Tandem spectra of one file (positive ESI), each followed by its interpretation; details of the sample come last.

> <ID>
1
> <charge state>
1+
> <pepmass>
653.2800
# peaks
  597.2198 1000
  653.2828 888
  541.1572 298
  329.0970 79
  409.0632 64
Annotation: Formula C36H39F3N2O6 ([M+H]+), rings plus double bonds: 17. No structure assigned. Observed at 9.8 min.

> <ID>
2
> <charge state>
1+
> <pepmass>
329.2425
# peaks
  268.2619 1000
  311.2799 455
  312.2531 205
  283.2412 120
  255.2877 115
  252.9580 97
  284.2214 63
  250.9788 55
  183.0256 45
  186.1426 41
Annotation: No confident match or formula. Observed at 11.0 min.

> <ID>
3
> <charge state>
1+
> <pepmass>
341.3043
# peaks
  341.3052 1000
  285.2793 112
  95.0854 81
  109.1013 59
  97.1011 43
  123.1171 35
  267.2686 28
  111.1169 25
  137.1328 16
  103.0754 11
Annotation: The ion is C21H41O3+. Observed at 11.8 min.

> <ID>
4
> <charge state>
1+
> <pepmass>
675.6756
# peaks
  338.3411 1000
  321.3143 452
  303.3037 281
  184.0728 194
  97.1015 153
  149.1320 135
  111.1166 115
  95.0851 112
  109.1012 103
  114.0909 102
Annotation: The ion is C44H87N2O2+. Observed at 13.9 min.

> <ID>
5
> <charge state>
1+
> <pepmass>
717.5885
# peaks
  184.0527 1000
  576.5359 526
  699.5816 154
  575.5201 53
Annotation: Best ion formula, uncertain: C40H82N2O6P+. Observed at 19.4 min.

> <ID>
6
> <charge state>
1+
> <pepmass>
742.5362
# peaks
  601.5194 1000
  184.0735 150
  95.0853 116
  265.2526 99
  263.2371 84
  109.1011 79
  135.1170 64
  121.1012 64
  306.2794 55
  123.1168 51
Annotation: The ion is C41H77NO8P+. Observed at 19.7 min.

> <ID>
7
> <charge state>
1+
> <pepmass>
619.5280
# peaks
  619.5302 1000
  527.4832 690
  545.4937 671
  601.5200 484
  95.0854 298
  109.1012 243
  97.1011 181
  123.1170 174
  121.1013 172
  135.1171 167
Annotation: The ion is C39H71O5+. Observed at 22.5 min.

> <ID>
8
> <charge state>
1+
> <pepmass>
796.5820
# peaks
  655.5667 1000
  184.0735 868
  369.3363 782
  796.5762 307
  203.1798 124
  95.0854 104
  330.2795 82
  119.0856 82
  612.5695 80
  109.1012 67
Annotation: The ion is C45H83NO8P+. Observed at 22.5 min.

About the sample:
Organism: Homo sapiens
Mass spectrometer: LTQ Velos ETD
Clinical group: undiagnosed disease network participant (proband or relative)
Method: LC-MS/MS lipidomics, positive mode
Material: blood plasma
Project: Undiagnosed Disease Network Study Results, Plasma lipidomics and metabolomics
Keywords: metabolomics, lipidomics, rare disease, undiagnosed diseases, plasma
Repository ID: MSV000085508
